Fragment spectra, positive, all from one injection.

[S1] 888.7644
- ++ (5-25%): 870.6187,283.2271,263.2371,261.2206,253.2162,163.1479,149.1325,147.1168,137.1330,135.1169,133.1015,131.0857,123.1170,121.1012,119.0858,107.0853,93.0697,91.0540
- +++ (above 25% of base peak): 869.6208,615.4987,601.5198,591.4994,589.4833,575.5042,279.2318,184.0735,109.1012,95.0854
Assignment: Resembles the [M+NH4]+ spectrum of TG 51:3 (m/z 860.7702); the precursor differs by +CO. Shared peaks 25, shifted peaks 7. Likely C55H98O7, observed as [M+NH4]+. Treat the relationship as a lead only. Elutes at 25.3 min.
Peaks: 615.4987: C39H67O5+ | 601.5198: C39H69O4+ | 591.4994: C37H67O5+ | 589.4833: C37H65O5+ | 575.5042: C37H67O4+ | 279.2318: C18H31O2+ | 263.2371: C18H31O+ | 261.2206: C18H29O+ | 253.2162: C16H29O2+ | 163.1479: C12H19+ | 149.1325: C11H17+ | 147.1168: C11H15+ | 137.1330: C10H17+ | 135.1169: C10H15+ | 133.1015: C10H13+ | 123.1170: C9H15+ | 121.1012: C9H13+ | 119.0858: C9H11+ | 109.1012: C8H13+ | 107.0853: C8H11+ | 95.0854: C7H11+ | 93.0697: C7H9+ | 91.0540: C7H7+

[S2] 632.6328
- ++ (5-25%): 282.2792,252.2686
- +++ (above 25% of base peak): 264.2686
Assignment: ceramide; Cer 18:1;O2/24:0; C42H83NO3; [M+H-H2O]+. Double-bond positions are not determined. Elutes at 25.3 min.
Peaks: 282.2792: C18H36NO+ | 264.2686: C18H34N+ | 252.2686: C17H34N+

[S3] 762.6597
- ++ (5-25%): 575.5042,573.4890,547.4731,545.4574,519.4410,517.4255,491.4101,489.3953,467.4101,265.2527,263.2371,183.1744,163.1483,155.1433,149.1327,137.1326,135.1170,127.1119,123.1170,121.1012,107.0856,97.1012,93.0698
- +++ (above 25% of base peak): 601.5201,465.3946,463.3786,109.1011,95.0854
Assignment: [M+NH4]+ of TG 44:3, C47H84O6 (rule-based lipid annotation). Sum composition; the individual chains are not resolved. Elutes at 25.4 min.
Peaks: 601.5201: C39H69O4+ loss of C8H19NO2 | 575.5042: C37H67O4+ loss of C10H21NO2 | 573.4890: C37H65O4+ loss of C10H23NO2 | 547.4731: C35H63O4+ | 545.4574: C35H61O4+ | 519.4410: C33H59O4+ | 517.4255: C33H57O4+ | 491.4101: C31H55O4+ | 489.3953: C31H53O4+ | 467.4101: C29H55O4+ | 465.3946: C29H53O4+ | 463.3786: C29H51O4+ | 265.2527: C18H33O+ | 263.2371: C18H31O+ | 183.1744: C12H23O+ | 163.1483: C12H19+ | 155.1433: C10H19O+ | 149.1327: C11H17+ | 137.1326: C10H17+ | 135.1170: C10H15+ | 127.1119: C8H15O+ | 123.1170: C9H15+ | 121.1012: C9H13+ | 109.1011: C8H13+ | 107.0856: C8H11+ | 97.1012: C7H13+ | 95.0854: C7H11+ | 93.0698: C7H9+

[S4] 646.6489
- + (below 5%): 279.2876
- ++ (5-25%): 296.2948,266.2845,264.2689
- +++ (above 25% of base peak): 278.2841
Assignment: Composition C43H84NO2+; not identified further. Class: Sphingolipids. Confidence 0.99. Elutes at 25.4 min.
Peaks: 296.2948: C19H38NO+ | 278.2841: C19H36N+ | 266.2845: C18H36N+ | 264.2689: C18H34N+

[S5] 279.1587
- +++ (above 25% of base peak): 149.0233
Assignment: C16H23O4+; most likely C16H22O4 as [M+H]+. No structure assigned. Class: Benzene and substituted derivatives. Confidence 0.91. Elutes at 25.5 min.
Chance of each structure for C16H22O4 [M+H]+: 0.29 Dibutyl phthalate, CCCCOC(=O)c1ccccc1C(=O)OCCCC | 0.06 Diisobutyl phthalate, CC(C)COC(=O)c1ccccc1C(=O)OCC(C)C | 0.06 Octyl hydrogen phthalate, CCCCCCCCOC(=O)c1ccccc1C(=O)O | 0.59 none of these
Peaks: 149.0233: C8H5O3+ loss of C8H18O

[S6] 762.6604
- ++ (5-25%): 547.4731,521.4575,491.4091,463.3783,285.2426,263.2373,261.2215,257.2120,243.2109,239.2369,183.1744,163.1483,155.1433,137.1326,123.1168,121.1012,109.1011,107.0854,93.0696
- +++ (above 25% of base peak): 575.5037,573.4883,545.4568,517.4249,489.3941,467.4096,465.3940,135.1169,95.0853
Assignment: Lipid: TG 44:3 (C47H84O6, [M+NH4]+). Elutes at 25.5 min.
Peaks: 575.5037: C37H67O4+ loss of C10H21NO2 | 573.4883: C37H65O4+ loss of C10H23NO2 | 547.4731: C35H63O4+ | 545.4568: C35H61O4+ | 521.4575: C33H61O4+ | 517.4249: C33H57O4+ | 491.4091: C31H55O4+ | 489.3941: C31H53O4+ | 467.4096: C29H55O4+ | 465.3940: C29H53O4+ | 463.3783: C29H51O4+ | 285.2426: C17H33O3+ | 263.2373: C18H31O+ | 261.2215: C18H29O+ | 257.2120: C15H29O3+ | 243.2109: C18H27+ | 239.2369: C16H31O+ | 183.1744: C12H23O+ | 163.1483: C12H19+ | 155.1433: C10H19O+ | 137.1326: C10H17+ | 135.1169: C10H15+ | 123.1168: C9H15+ | 121.1012: C9H13+ | 109.1011: C8H13+ | 107.0854: C8H11+ | 95.0853: C7H11+ | 93.0696: C7H9+

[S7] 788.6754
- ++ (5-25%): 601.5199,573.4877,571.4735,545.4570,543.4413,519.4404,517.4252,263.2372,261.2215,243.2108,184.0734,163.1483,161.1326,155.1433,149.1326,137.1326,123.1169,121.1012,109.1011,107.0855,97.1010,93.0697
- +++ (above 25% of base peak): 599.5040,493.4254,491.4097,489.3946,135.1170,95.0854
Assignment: triacylglycerol; TG 46:4; C49H86O6; [M+NH4]+. Only the total of carbons and double bonds is known. Elutes at 25.6 min.
Peaks: 601.5199: C39H69O4+ loss of C10H21NO2 | 599.5040: C39H67O4+ loss of C10H23NO2 | 573.4877: C37H65O4+ | 571.4735: C37H63O4+ | 545.4570: C35H61O4+ | 543.4413: C35H59O4+ | 519.4404: C33H59O4+ | 517.4252: C33H57O4+ | 493.4254: C31H57O4+ | 491.4097: C31H55O4+ | 489.3946: C31H53O4+ | 263.2372: C18H31O+ | 261.2215: C18H29O+ | 243.2108: C18H27+ | 163.1483: C12H19+ | 161.1326: C12H17+ | 155.1433: C10H19O+ | 149.1326: C11H17+ | 137.1326: C10H17+ | 135.1170: C10H15+ | 123.1169: C9H15+ | 121.1012: C9H13+ | 109.1011: C8H13+ | 107.0855: C8H11+ | 97.1010: C7H13+ | 95.0854: C7H11+ | 93.0697: C7H9+

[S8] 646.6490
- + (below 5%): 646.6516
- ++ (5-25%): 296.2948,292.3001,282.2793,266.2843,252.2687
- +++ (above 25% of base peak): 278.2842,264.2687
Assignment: Fragments are those of a ceramide. Mass fits Cer 43:1;O2, C43H85NO3, as [M+H-H2O]+. Elutes at 25.6 min.
Peaks: 646.6516: C43H84NO2+ (precursor) | 296.2948: C19H38NO+ | 292.3001: C20H38N+ | 282.2793: C18H36NO+ | 278.2842: C19H36N+ | 266.2843: C18H36N+ | 264.2687: C18H34N+ | 252.2687: C17H34N+

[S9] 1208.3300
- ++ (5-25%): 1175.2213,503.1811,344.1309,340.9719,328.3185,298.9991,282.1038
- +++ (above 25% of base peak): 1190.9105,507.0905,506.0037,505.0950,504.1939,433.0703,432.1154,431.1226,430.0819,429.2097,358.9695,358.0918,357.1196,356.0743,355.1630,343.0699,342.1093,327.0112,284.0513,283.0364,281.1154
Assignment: Unassigned. Elutes at 25.7 min.

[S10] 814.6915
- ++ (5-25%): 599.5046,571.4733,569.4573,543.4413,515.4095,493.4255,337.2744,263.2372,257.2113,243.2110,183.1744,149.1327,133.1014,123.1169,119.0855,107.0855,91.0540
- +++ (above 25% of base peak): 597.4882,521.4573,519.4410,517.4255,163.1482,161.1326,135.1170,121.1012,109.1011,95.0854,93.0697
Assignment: Lipid: TG 48:5 (C51H88O6, [M+NH4]+). Elutes at 25.7 min.
Peaks: 599.5046: C39H67O4+ | 597.4882: C39H65O4+ | 571.4733: C37H63O4+ | 569.4573: C37H61O4+ | 543.4413: C35H59O4+ | 521.4573: C33H61O4+ | 519.4410: C33H59O4+ | 517.4255: C33H57O4+ | 515.4095: C33H55O4+ | 493.4255: C31H57O4+ | 337.2744: C21H37O3+ | 263.2372: C18H31O+ | 257.2113: C15H29O3+ | 243.2110: C18H27+ | 183.1744: C12H23O+ | 163.1482: C12H19+ | 161.1326: C12H17+ | 149.1327: C11H17+ | 135.1170: C10H15+ | 133.1014: C10H13+ | 123.1169: C9H15+ | 121.1012: C9H13+ | 119.0855: C9H11+ | 109.1011: C8H13+ | 107.0855: C8H11+ | 95.0854: C7H11+ | 93.0697: C7H9+ | 91.0540: C7H7+

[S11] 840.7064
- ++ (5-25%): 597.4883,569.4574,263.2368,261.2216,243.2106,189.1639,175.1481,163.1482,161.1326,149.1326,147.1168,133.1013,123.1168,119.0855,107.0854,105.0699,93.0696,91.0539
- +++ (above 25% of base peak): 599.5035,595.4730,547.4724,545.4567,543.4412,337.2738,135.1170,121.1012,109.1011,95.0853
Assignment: Lipid: TG 50:6 (C53H90O6, [M+NH4]+). Elutes at 25.8 min.
Peaks: 599.5035: C39H67O4+ | 597.4883: C39H65O4+ | 595.4730: C39H63O4+ | 569.4574: C37H61O4+ | 547.4724: C35H63O4+ | 545.4567: C35H61O4+ | 543.4412: C35H59O4+ | 337.2738: C21H37O3+ | 263.2368: C18H31O+ | 261.2216: C18H29O+ | 243.2106: C18H27+ | 189.1639: C14H21+ | 175.1481: C13H19+ | 163.1482: C12H19+ | 161.1326: C12H17+ | 149.1326: C11H17+ | 147.1168: C11H15+ | 135.1170: C10H15+ | 133.1013: C10H13+ | 123.1168: C9H15+ | 121.1012: C9H13+ | 119.0855: C9H11+ | 109.1011: C8H13+ | 107.0854: C8H11+ | 105.0699: C8H9+ | 95.0853: C7H11+ | 93.0696: C7H9+ | 91.0539: C7H7+

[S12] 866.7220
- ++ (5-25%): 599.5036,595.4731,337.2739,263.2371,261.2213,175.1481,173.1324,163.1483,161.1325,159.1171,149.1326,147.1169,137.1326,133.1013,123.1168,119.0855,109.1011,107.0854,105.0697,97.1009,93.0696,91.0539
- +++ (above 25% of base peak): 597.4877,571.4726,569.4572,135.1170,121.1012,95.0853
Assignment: triacylglycerol; TG 52:7; C55H92O6; [M+NH4]+. Elutes at 25.8 min.
Peaks: 599.5036: C39H67O4+ | 597.4877: C39H65O4+ | 595.4731: C39H63O4+ | 571.4726: C37H63O4+ | 569.4572: C37H61O4+ | 337.2739: C21H37O3+ | 263.2371: C18H31O+ | 261.2213: C18H29O+ | 175.1481: C13H19+ | 173.1324: C13H17+ | 163.1483: C12H19+ | 161.1325: C12H17+ | 159.1171: C12H15+ | 149.1326: C11H17+ | 147.1169: C11H15+ | 137.1326: C10H17+ | 135.1170: C10H15+ | 133.1013: C10H13+ | 123.1168: C9H15+ | 121.1012: C9H13+ | 119.0855: C9H11+ | 109.1011: C8H13+ | 107.0854: C8H11+ | 105.0697: C8H9+ | 97.1009: C7H13+ | 95.0853: C7H11+ | 93.0696: C7H9+ | 91.0539: C7H7+

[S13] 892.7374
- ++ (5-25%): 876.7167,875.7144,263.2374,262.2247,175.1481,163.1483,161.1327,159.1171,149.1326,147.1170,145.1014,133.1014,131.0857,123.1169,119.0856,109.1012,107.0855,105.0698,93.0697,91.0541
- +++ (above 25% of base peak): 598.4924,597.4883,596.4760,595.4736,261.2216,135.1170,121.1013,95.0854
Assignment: triacylglycerol; TG 54:8; C57H94O6; [M+NH4]+. Only the total of carbons and double bonds is known. Elutes at 25.8 min.
Peaks: 876.7167: C57H96O6+• | 875.7144: C57H95O6+ loss of NH3 | 597.4883: C39H65O4+ | 595.4736: C39H63O4+ | 263.2374: C18H31O+ | 261.2216: C18H29O+ | 175.1481: C13H19+ | 163.1483: C12H19+ | 161.1327: C12H17+ | 159.1171: C12H15+ | 149.1326: C11H17+ | 147.1170: C11H15+ | 145.1014: C11H13+ | 135.1170: C10H15+ | 133.1014: C10H13+ | 131.0857: C10H11+ | 123.1169: C9H15+ | 121.1013: C9H13+ | 119.0856: C9H11+ | 109.1012: C8H13+ | 107.0855: C8H11+ | 105.0698: C8H9+ | 95.0854: C7H11+ | 93.0697: C7H9+ | 91.0541: C7H7+

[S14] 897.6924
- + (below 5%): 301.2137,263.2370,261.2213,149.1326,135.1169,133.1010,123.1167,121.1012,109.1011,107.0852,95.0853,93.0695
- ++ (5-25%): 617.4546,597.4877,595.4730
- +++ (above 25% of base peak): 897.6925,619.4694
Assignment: C57H94NaO6+; most likely C57H94O6 as [M+Na]+. No structure assigned. Class: Glycerolipids. Confidence 0.95. Elutes at 25.9 min.
Peaks: 897.6925: C57H94NaO6+ (precursor) | 595.4730: C39H63O4+ | 301.2137: C18H30NaO2+ | 263.2370: C18H31O+ | 261.2213: C18H29O+ | 135.1169: C10H15+ | 121.1012: C9H13+ | 109.1011: C8H13+ | 107.0852: C8H11+ | 95.0853: C7H11+ | 93.0695: C7H9+

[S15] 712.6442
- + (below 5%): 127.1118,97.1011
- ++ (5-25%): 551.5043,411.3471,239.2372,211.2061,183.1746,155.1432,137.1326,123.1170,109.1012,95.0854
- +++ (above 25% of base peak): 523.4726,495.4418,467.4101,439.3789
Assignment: triacylglycerol; TG 40:0; C43H82O6; [M+NH4]+. Elutes at 25.9 min.
Peaks: 551.5043: C35H67O4+ loss of C8H19NO2 | 523.4726: C33H63O4+ loss of C10H23NO2 | 495.4418: C31H59O4+ | 467.4101: C29H55O4+ | 439.3789: C27H51O4+ | 411.3471: C25H47O4+ | 239.2372: C16H31O+ | 211.2061: C14H27O+ | 183.1746: C12H23O+ | 155.1432: C10H19O+ | 137.1326: C10H17+ | 123.1170: C9H15+ | 109.1012: C8H13+ | 97.1011: C7H13+ | 95.0854: C7H11+

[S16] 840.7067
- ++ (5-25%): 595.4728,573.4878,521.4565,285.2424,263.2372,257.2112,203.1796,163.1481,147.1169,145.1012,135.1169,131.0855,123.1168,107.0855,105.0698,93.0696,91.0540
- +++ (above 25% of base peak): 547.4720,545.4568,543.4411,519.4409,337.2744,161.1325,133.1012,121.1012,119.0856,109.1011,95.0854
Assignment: [M+NH4]+ of TG 50:6, C53H90O6 (rule-based lipid annotation). Elutes at 25.9 min.
Peaks: 595.4728: C39H63O4+ | 573.4878: C37H65O4+ | 547.4720: C35H63O4+ | 545.4568: C35H61O4+ | 543.4411: C35H59O4+ | 521.4565: C33H61O4+ | 519.4409: C33H59O4+ | 337.2744: C21H37O3+ | 285.2424: C17H33O3+ | 263.2372: C18H31O+ | 257.2112: C15H29O3+ | 203.1796: C15H23+ | 163.1481: C12H19+ | 161.1325: C12H17+ | 147.1169: C11H15+ | 145.1012: C11H13+ | 135.1169: C10H15+ | 133.1012: C10H13+ | 131.0855: C10H11+ | 123.1168: C9H15+ | 121.1012: C9H13+ | 119.0856: C9H11+ | 109.1011: C8H13+ | 107.0855: C8H11+ | 105.0698: C8H9+ | 95.0854: C7H11+ | 93.0696: C7H9+ | 91.0540: C7H7+

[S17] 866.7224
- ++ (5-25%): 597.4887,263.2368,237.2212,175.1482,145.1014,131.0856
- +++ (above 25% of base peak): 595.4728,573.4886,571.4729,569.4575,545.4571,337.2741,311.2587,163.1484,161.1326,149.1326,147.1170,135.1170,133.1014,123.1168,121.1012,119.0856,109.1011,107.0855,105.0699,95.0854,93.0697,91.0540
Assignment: Lipid: TG 52:7 (C55H92O6, [M+NH4]+). Elutes at 25.9 min.
Peaks: 597.4887: C39H65O4+ | 595.4728: C39H63O4+ | 573.4886: C37H65O4+ | 571.4729: C37H63O4+ | 569.4575: C37H61O4+ | 545.4571: C35H61O4+ | 337.2741: C21H37O3+ | 311.2587: C19H35O3+ | 263.2368: C18H31O+ | 237.2212: C16H29O+ | 175.1482: C13H19+ | 163.1484: C12H19+ | 161.1326: C12H17+ | 149.1326: C11H17+ | 147.1170: C11H15+ | 145.1014: C11H13+ | 135.1170: C10H15+ | 133.1014: C10H13+ | 131.0856: C10H11+ | 123.1168: C9H15+ | 121.1012: C9H13+ | 119.0856: C9H11+ | 109.1011: C8H13+ | 107.0855: C8H11+ | 105.0699: C8H9+ | 95.0854: C7H11+ | 93.0697: C7H9+ | 91.0540: C7H7+

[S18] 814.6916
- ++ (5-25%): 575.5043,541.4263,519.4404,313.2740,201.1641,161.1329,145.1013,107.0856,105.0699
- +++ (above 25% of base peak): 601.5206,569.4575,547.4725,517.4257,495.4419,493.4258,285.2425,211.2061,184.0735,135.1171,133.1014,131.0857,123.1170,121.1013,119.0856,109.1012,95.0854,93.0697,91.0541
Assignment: Lipid: TG 48:5 (C51H88O6, [M+NH4]+). Elutes at 25.9 min.
Peaks: 601.5206: C39H69O4+ | 575.5043: C37H67O4+ | 569.4575: C37H61O4+ | 547.4725: C35H63O4+ | 541.4263: C35H57O4+ | 519.4404: C33H59O4+ | 517.4257: C33H57O4+ | 495.4419: C31H59O4+ | 493.4258: C31H57O4+ | 313.2740: C19H37O3+ | 285.2425: C17H33O3+ | 211.2061: C14H27O+ | 201.1641: C15H21+ | 161.1329: C12H17+ | 145.1013: C11H13+ | 135.1171: C10H15+ | 133.1014: C10H13+ | 131.0857: C10H11+ | 123.1170: C9H15+ | 121.1013: C9H13+ | 119.0856: C9H11+ | 109.1012: C8H13+ | 107.0856: C8H11+ | 105.0699: C8H9+ | 95.0854: C7H11+ | 93.0697: C7H9+ | 91.0541: C7H7+

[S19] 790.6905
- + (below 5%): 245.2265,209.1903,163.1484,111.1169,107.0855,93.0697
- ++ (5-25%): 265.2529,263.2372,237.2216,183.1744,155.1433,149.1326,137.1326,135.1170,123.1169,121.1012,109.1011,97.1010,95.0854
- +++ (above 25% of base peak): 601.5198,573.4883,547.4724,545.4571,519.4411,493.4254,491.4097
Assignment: triacylglycerol; TG 46:3; C49H88O6; [M+NH4]+. Sum composition; the individual chains are not resolved. Elutes at 26.0 min.
Peaks: 601.5198: C39H69O4+ loss of C10H23NO2 | 573.4883: C37H65O4+ | 547.4724: C35H63O4+ | 545.4571: C35H61O4+ | 519.4411: C33H59O4+ | 493.4254: C31H57O4+ | 491.4097: C31H55O4+ | 265.2529: C18H33O+ | 263.2372: C18H31O+ | 245.2265: C18H29+ | 237.2216: C16H29O+ | 209.1903: C14H25O+ | 183.1744: C12H23O+ | 155.1433: C10H19O+ | 149.1326: C11H17+ | 137.1326: C10H17+ | 135.1170: C10H15+ | 123.1169: C9H15+ | 121.1012: C9H13+ | 109.1011: C8H13+ | 97.1010: C7H13+ | 95.0854: C7H11+

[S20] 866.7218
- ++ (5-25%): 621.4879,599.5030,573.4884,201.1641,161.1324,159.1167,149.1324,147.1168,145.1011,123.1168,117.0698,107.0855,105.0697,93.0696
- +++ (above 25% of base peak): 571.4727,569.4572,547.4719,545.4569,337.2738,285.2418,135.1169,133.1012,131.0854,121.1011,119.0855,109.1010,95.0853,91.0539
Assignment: triacylglycerol; TG 52:7; C55H92O6; [M+NH4]+. Elutes at 26.1 min.
Peaks: 621.4879: C41H65O4+ | 599.5030: C39H67O4+ | 573.4884: C37H65O4+ | 571.4727: C37H63O4+ | 569.4572: C37H61O4+ | 547.4719: C35H63O4+ | 545.4569: C35H61O4+ | 337.2738: C21H37O3+ | 285.2418: C17H33O3+ | 201.1641: C15H21+ | 161.1324: C12H17+ | 159.1167: C12H15+ | 149.1324: C11H17+ | 147.1168: C11H15+ | 145.1011: C11H13+ | 135.1169: C10H15+ | 133.1012: C10H13+ | 131.0854: C10H11+ | 123.1168: C9H15+ | 121.1011: C9H13+ | 119.0855: C9H11+ | 117.0698: C9H9+ | 109.1010: C8H13+ | 107.0855: C8H11+ | 105.0697: C8H9+ | 95.0853: C7H11+ | 93.0696: C7H9+ | 91.0539: C7H7+

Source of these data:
Sample origin: Homo sapiens
Mass spectrometer: LTQ Velos ETD
Clinical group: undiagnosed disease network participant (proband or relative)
Material: blood plasma
Method: LC-MS/MS lipidomics, positive mode
Title: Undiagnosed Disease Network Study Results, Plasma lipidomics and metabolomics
